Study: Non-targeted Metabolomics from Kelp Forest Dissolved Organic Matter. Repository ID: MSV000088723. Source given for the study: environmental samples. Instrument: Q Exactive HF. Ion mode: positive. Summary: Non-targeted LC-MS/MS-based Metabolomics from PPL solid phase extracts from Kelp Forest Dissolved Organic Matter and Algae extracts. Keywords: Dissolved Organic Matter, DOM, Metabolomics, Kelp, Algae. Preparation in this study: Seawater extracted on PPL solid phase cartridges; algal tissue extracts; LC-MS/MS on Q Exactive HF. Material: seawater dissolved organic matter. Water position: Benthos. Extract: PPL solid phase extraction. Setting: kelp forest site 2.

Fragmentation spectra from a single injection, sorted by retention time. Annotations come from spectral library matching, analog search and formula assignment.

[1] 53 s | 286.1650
(74.0972;4),(109.0648;3),(124.0379;3),(137.0606;3),(138.0912;4) C8H12NO+,(140.0713;4),(142.0559;4),(180.1010;3),(182.0813;4),(212.1272;3),(219.8173;4),(226.1064;4),(226.1436;100) C12H20NO3+,(286.1649;48) C14H24NO5+ (precursor)
-> The ion is C14H24NO5+. Confidence 0.99.

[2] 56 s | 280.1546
(70.0659;2) C4H8N+,(99.0324;1),(108.0804;1) C7H10N+,(113.0602;2) C6H9O2+,(134.0973;2) C9H12N+,(141.0543;1) C7H9O3+,(174.9681;1),(194.1183;2) C11H16NO2+,(218.1174;2) C13H16NO2+,(220.1351;2),(222.1118;1),(234.0750;1),(234.1501;2) C14H20NO2+,(235.1099;2),(236.0893;1),(262.1078;3),(262.1437;3) C15H20NO3+,(280.1550;100) C15H22NO4+ (precursor)
-> The ion is C15H22NO4+. Confidence 0.95.

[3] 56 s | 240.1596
(70.0659;2) C4H8N+,(84.0815;2) C5H10N+,(89.0503;2),(89.0599;3),(148.0758;2),(150.0914;4) C9H12NO+,(166.0861;2) C9H12NO2+,(176.1057;3),(180.1017;3) C10H14NO2+,(180.1389;4) C11H18NO+,(194.0831;3),(194.1173;2) C11H16NO2+,(222.0767;5),(222.1135;3),(222.1495;10) C13H20NO2+,(240.1599;100) C13H22NO3+ (precursor)
-> The ion is C13H22NO3+. Confidence 0.95.

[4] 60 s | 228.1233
(57.0704;5) C4H9+,(60.0448;12) C2H6NO+,(70.0655;4) C4H8N+,(71.0859;5) C5H11+,(84.0812;6) C5H10N+,(124.0759;5) C7H10NO+,(150.0910;11) C9H12NO+,(164.1070;12) C10H14NO+,(168.1016;7) C9H14NO2+,(168.1382;9),(182.1173;8) C10H16NO2+,(192.0646;5),(192.1017;9) C11H14NO2+,(210.0767;9),(210.1122;100) C11H16NO3+,(210.1486;13),(220.9038;11),(228.1232;88) C11H18NO4+ (precursor)
-> The ion is C11H18NO4+. Confidence 1.00.

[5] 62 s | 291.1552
(74.0973;8) C4H12N+,(88.0763;23) C4H10NO+,(110.0601;7) C6H8NO+,(136.0760;8) C8H10NO+,(137.0714;48) C7H9N2O+,(140.0712;9) C7H10NO2+,(151.0869;19) C8H11N2O+,(155.1828;7),(169.0973;94) C8H13N2O2+,(179.0816;65) C9H11N2O2+,(181.0974;33) C9H13N2O2+,(193.0973;100) C10H13N2O2+,(211.1081;25) C10H15N2O3+,(221.0325;11),(231.1358;9),(249.1444;49) C10H21N2O5+,(273.0891;10),(273.1216;12) C12H19NO6+•
-> Ion C12H23N2O6+, likely [M+H]+ of C12H22N2O6; structure open. Confidence 0.95.

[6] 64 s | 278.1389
(81.0344;2) C5H5O+,(188.1057;2),(204.0659;3) C11H10NO3+,(232.1336;3) C14H18NO2+,(260.1293;5) C15H18NO3+,(278.1393;100) C15H20NO4+ (precursor)
-> Ion C15H20NO4+, likely [M+H]+ of C15H19NO4; structure open. Confidence 0.91.
Ranked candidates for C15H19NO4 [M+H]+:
O=C(O)C1C2C=CC3(CN(C4CCCCC4)C(=O)C13)O2: 7%
3'-Deaminofusarochromanone, CC1(C)CC(=O)c2c(ccc(C(=O)CCCO)c2N)O1: 3%
something else: 90%

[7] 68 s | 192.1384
(58.0658;16) C3H8N+,(94.0657;3) C6H8N+,(105.0701;19) C8H9+,(119.0396;2),(119.0494;11) C8H7O+,(133.0649;68) C9H9O+,(146.0596;12),(146.0964;6) C10H12N+,(150.0555;3),(164.0709;3),(164.1065;4),(169.0351;4),(174.0543;5),(174.0918;9),(192.1383;100) C12H18NO+ (precursor)
-> The ion is C12H18NO+. Confidence 1.00.
Ranked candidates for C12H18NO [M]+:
trimethyl-[2-(4-methylphenyl)-2-oxoethyl]azanium, Cc1ccc(C(=O)C[N+](C)(C)C)cc1: 25%
something else: 75%

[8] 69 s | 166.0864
(103.0546;3),(107.0496;3),(118.0865;11),(120.0810;100) C8H10N+ phenylalanine immonium,(131.0494;3),(138.0549;2),(166.0866;7) C9H12NO2+ (precursor)
-> [M+H]+ of C9H11NO2: Phenylalanine, NC(Cc1ccccc1)C(=O)O. Likely class: Carboxylic acids and derivatives. Confidence 0.92.
Ranked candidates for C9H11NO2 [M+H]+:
Phenylalanine, NC(Cc1ccccc1)C(=O)O: 92%
something else: 8%

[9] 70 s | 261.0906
(69.0707;11) C5H9+,(86.0969;2),(101.0423;22) C5H9S+,(127.0213;2),(132.1019;3),(140.0701;5) C7H10NO2+,(172.0427;100) C7H10NO2S+,(174.9786;2),(194.9406;3),(197.0743;3),(198.0580;3),(200.1280;5),(212.9517;5),(215.0852;2),(243.0744;3),(243.1108;3),(244.0628;3),(261.0900;9) C10H17N2O4S+ (precursor)
-> Ion C10H17N2O4S+, likely [M+H]+ of C10H16N2O4S; structure open. Likely class: Carboxylic acids and derivatives. Confidence 0.91.

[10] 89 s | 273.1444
(88.0761;51) C4H10NO+,(110.0605;27) C6H8NO+,(121.0653;9) C8H9O+,(136.0760;12) C8H10NO+,(139.0756;11) C8H11O2+,(140.0708;22) C7H10NO2+,(142.0867;8) C7H12NO2+,(164.0701;15),(181.0974;37) C9H13N2O2+,(182.0811;11) C9H12NO3+,(199.0758;9),(213.1236;57) C10H17N2O3+,(214.1075;26) C10H16NO4+,(226.1096;11),(231.1342;100) C10H19N2O4+,(240.1255;17),(255.1121;13),(255.1469;17)
-> The ion is C12H21N2O5+. Confidence 0.98.

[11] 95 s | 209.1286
(79.0548;5) C6H7+,(86.0063;8),(93.0702;9) C7H9+,(107.0490;5) C7H7O+,(107.0857;7) C8H11+,(121.0654;12) C8H9O+,(135.0443;6) C8H7O2+,(135.0807;10) C9H11O+,(149.0594;12) C9H9O2+,(149.0965;6) C10H13O+,(163.0391;9),(163.0755;11) C10H11O2+,(163.1236;7) C10H15N2+,(167.0825;5) C8H11N2O2+,(181.0482;5),(191.0847;7),(191.1182;76) C11H15N2O+,(209.1289;100) C11H17N2O2+ (precursor)
-> The ion is C11H17N2O2+. Confidence 0.99.

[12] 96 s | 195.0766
(71.0499;13) C4H7O+,(75.0447;8) C3H7O2+,(79.0547;5) C6H7+,(89.0236;5) C3H5O3+,(89.0602;13),(93.0706;8) C7H9+,(103.0391;5) C4H7O3+,(107.0495;6) C7H7O+,(107.0856;5) C8H11+,(109.0649;4),(121.0651;7) C8H9O+,(131.0703;14),(135.0440;6) C8H7O2+,(135.0803;7),(149.0603;8),(149.0960;7),(167.0818;100) C8H11N2O2+,(195.0765;75) C9H11N2O3+ (precursor)
-> The ion is C9H11N2O3+. Confidence 1.00.

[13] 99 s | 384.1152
(70.0662;3),(74.0970;17),(136.0621;9) C5H6N5+,(162.0779;13) C7H8N5+,(188.0569;6),(192.0512;7) C6H10NO6+,(206.0672;7),(221.0604;3),(221.0819;4),(234.0617;9) C8H12NO7+,(252.0726;100),(292.1184;2),(302.1047;2),(338.1246;3),(366.1194;3),(384.1182;6) C14H18N5O8+ (precursor)
-> [M+H]+ of C14H17N5O8. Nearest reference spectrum S-N6-succinyladenosine, O=C(O)CC(Nc1ncnc2c1ncn2C1OC(CO)C(O)C1O)C(=O)O; the fit is partial, so an isomer is as likely. (Purine nucleosides)

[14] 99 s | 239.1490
(89.0602;100) C4H9O2+,(93.0704;2),(105.0700;3),(107.0707;3),(124.0761;3),(133.0861;23) C6H13O3+,(137.0596;4),(147.0440;2),(147.0802;4),(151.0754;3),(165.0542;4),(179.0690;3),(193.0497;3),(193.1338;3),(194.0814;3),(211.1086;4),(221.0956;6),(221.1300;7)
-> Ion C10H23O6+, likely [M+H]+ of C10H22O6; structure open. Confidence 0.98.
Ranked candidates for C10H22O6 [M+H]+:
pentaethylene glycol, OCCOCCOCCOCCOCCO: 43%
something else: 57%

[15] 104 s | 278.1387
(158.0813;22) C7H12NO3+,(160.1119;2) C11H14N+,(163.0868;3),(174.0923;2) C11H12NO+,(190.0871;4) C11H12NO2+,(190.1228;2) C12H16NO+,(204.1023;2) C12H14NO2+,(206.0666;8),(214.0872;4) C13H12NO2+,(218.1179;3) C13H16NO2+,(219.0943;3),(232.0953;7),(232.1340;5) C14H18NO2+,(234.1504;2) C14H20NO2+,(260.0937;3),(260.1292;7) C15H18NO3+,(260.1643;2),(278.1394;100) C15H20NO4+ (precursor)
-> The ion is C15H20NO4+. Confidence 0.97.

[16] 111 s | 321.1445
(74.0969;6) C4H12N+,(131.0853;5) C10H11+,(143.0853;5) C11H11+,(173.0960;6) C12H13O+,(187.0755;6) C12H11O2+,(201.0907;5),(229.0956;13) C10H15NO5+•,(230.1037;15) C10H16NO5+,(243.1124;6),(257.0847;5),(261.1220;5),(271.1081;5) C15H15N2O3+,(275.1005;9),(275.1379;8),(289.1184;100) C15H17N2O4+,(303.0956;11),(303.1357;31) C16H19N2O4+,(321.1455;88) C16H21N2O5+ (precursor)
-> The ion is C16H21N2O5+. Confidence 0.99.

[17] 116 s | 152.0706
(69.0338;1) C4H5O+,(72.9381;1),(79.0548;2) C6H7+,(81.0700;2) C6H9+,(82.0657;1) C5H8N+,(96.0447;1) C5H6NO+,(96.0812;2) C6H10N+,(106.0654;1) C7H8N+,(107.0489;1) C7H7O+,(107.0861;1),(109.0525;1) C6H7NO+•,(110.0604;10) C6H8NO+,(117.8614;1),(118.9638;1),(124.0758;8) C7H10NO+,(134.0600;2) C8H8NO+,(138.8220;1),(152.0706;100) C8H10NO2+ (precursor)
-> The ion is C8H10NO2+. Confidence 1.00.

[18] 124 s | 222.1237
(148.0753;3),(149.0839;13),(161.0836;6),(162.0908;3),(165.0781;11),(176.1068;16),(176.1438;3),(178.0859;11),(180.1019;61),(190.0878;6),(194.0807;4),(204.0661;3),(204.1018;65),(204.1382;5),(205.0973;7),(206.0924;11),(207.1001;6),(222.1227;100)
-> Unknown.

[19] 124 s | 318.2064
(70.0656;1) C4H8N+,(74.0971;7) C4H12N+,(95.0499;1) C6H7O+,(99.0448;1) C5H7O2+,(109.0652;1) C7H9O+,(110.0605;1) C6H8NO+,(124.1121;2) C8H14N+,(160.0752;1),(173.0964;1) C12H13O+,(175.0739;1),(220.0114;3),(272.0941;1),(286.8322;1),(300.0912;1),(300.1302;2),(300.1627;2),(300.1969;3) C19H26NO2+,(318.2070;100) C19H28NO3+ (precursor)
-> The ion is C19H28NO3+. Confidence 0.91.

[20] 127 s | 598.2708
(74.0971;5) C4H12N+,(82.0654;6) C5H8N+,(83.0496;3),(89.9415;2),(97.0652;2),(110.0606;15) C6H8NO+,(111.0443;3),(124.0759;38) C7H10NO+,(125.0601;36) C7H9O2+,(142.0863;63) C7H12NO2+,(143.0709;4),(152.0705;4),(156.1012;3),(166.0869;6) C9H12NO2+,(184.0970;100) C9H14NO3+,(216.1243;10) C10H18NO4+,(350.1550;2)
-> Tentative composition C25H44NO15+. Confidence 0.54.

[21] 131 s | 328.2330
(70.0657;3),(74.0971;13),(89.0602;100) C4H9O2+,(107.0704;2),(133.0861;53) C6H13O3+,(177.1123;15) C8H17O4+,(195.1223;3),(239.1490;3),(264.0864;2),(283.1750;21),(292.1168;2),(310.1288;3)
-> Ion C14H34NO7+, likely [M+NH4]+ of C14H30O7; structure open. Likely class: Organooxygen compounds. Confidence 0.92.
Ranked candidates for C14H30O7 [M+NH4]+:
CCOCCOCCOCCOCCOCCOCCO: 48%
CCC(O)COCCOCCOCCOCCOCCO: 3%
something else: 49%

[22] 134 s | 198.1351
(70.0656;2),(84.0811;2) C5H10N+,(86.0355;11),(97.0398;2),(114.0666;10) C4H8N3O+,(124.0755;4),(124.1123;14),(128.0811;3),(138.0544;2),(138.0911;2),(142.1583;3),(152.0702;3),(152.1062;3),(156.0881;54) C5H10N5O+,(166.0490;2),(180.0652;10),(180.1011;3),(198.1342;100) C8H16N5O+ (precursor)
-> Ion C8H16N5O+, likely [M+H]+ of C8H15N5O; structure open. Likely class: Triazines. Confidence 0.97.
Ranked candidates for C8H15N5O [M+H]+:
Atrazine-2-hydroxy, CCNc1nc(O)nc(NC(C)C)n1: 38%
something else: 62%

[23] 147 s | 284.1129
(60.0451;32) C2H6NO+,(69.0704;9) C5H9+,(74.0971;32) C4H12N+,(107.0494;13) C7H7O+,(107.0856;27) C8H11+,(124.0756;8) C7H10NO+,(133.0651;10) C9H9O+,(149.0959;9) C10H13O+,(151.0755;23) C9H11O2+,(177.0912;9) C11H13O2+,(192.1017;35) C11H14NO2+,(220.0964;21),(224.0907;8),(238.1070;39),(248.0919;8) C13H14NO4+,(266.1022;100) C13H16NO5+,(269.9776;8),(284.1114;23) C13H18NO6+ (precursor)
-> Ion C13H18NO6+, likely [M+H]+ of C13H17NO6; structure open. Confidence 0.96.

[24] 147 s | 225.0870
(93.0705;8) C7H9+,(105.0705;9) C8H9+,(107.0856;9) C8H11+,(109.0650;9) C7H9O+,(133.0650;8) C9H9O+,(135.0807;8) C9H11O+,(136.0758;10) C8H10NO+,(137.0604;10) C8H9O2+,(151.0751;10) C9H11O2+,(161.0594;7),(161.0959;10),(164.0707;100) C9H10NO2+,(165.0548;8) C9H9O3+,(165.0905;10),(179.0683;15),(179.1069;7),(207.0776;59) C10H11N2O3+,(225.0889;46) C10H13N2O4+ (precursor)
-> Ion C10H13N2O4+, likely [M+H]+ of C10H12N2O4; structure open. Confidence 0.79.

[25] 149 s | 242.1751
(58.0658;11) C3H8N+,(81.0704;3),(84.0813;5) C5H10N+,(85.0891;11),(93.0704;5) C7H9+,(95.0495;3),(98.0969;3),(107.0860;7) C8H11+,(133.1014;3),(150.0914;3),(180.1750;8) C12H22N+,(182.0812;7),(196.0968;4),(196.1697;100) C12H22NO+,(218.8075;4),(224.0910;5),(224.1646;3),(242.1752;80) C13H24NO3+ (precursor)
-> Ion C13H24NO3+, likely [M+H]+ of C13H23NO3; structure open. Confidence 0.83.

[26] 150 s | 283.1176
(89.0602;100) C4H9O2+,(109.0650;32) C7H9O+,(119.0856;36) C9H11+,(121.0651;38) C8H9O+,(135.0806;37) C9H11O+,(149.0596;36) C9H9O2+,(149.0961;35) C10H13O+,(159.0805;36) C11H11O+,(163.0754;50) C10H11O2+,(173.0966;38) C12H13O+,(175.0754;33) C11H11O2+,(177.0904;48),(191.0703;40) C11H11O3+,(191.1068;34) C12H15O2+,(219.0995;39),(223.1437;38),(265.1172;38),(268.9782;82)
-> Ion C14H19O6+, likely [M+H]+ of C14H18O6; structure open. Confidence 0.93.

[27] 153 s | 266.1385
(74.0243;34) C2H4NO2+,(80.0500;62) C5H6N+,(93.0704;12) C7H9+,(95.0860;44) C7H11+,(119.0858;24) C9H11+,(126.0552;24) C6H8NO2+,(133.1012;30) C10H13+,(145.1013;19) C11H13+,(152.0706;27) C8H10NO2+,(174.1279;17) C12H16N+,(191.1073;17) C12H15O2+,(193.1227;15) C12H17O2+,(195.0912;12),(202.1225;25) C13H16NO+,(220.1333;47) C13H18NO2+,(248.0932;14),(248.1278;30),(266.1382;100) C14H20NO4+ (precursor)
-> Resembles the [M+H]+ spectrum of 3-Pyrrolidineacetic acid, 2-carboxy-4-[(1Z,3E,5R)-5-carboxy-1-methyl-1,3-hexadien-1-yl]-, (2S,3S,4S)- (CC(=CC=CC(C)C(=O)O)C1CNC(C(=O)O)C1CC(=O)O, m/z 312.1442); the precursor differs by -CH2O2. That gives C14H19NO4 ([M+H]+). The link is tentative.

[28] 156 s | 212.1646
(58.0656;3),(84.0813;100) C5H10N+,(85.0888;3),(107.0858;5) C8H11+,(124.0757;5) C7H10NO+,(138.0540;2),(152.0698;3),(156.1014;2),(162.0546;3),(166.0854;4),(166.1584;3),(180.0660;6),(180.1378;8),(184.0972;9),(194.0813;4),(194.1537;4) C12H20NO+,(195.1619;13),(212.1639;40) C12H22NO2+ (precursor)
-> The ion is C12H22NO2+. Confidence 0.99.

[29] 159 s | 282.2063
(119.0852;1) C9H11+,(182.1548;2) C11H20NO+,(194.0817;2),(194.1177;2) C11H16NO2+,(218.0821;2),(218.1178;2),(219.7899;2),(222.0760;2),(222.1129;2),(222.1486;1) C13H20NO2+,(236.0918;2),(236.1292;2),(236.2007;15) C15H26NO+,(246.1130;2),(264.0873;5),(264.1233;4),(264.1959;10) C16H26NO2+,(282.2062;100) C16H28NO3+ (precursor)
-> The ion is C16H28NO3+. Confidence 0.94.
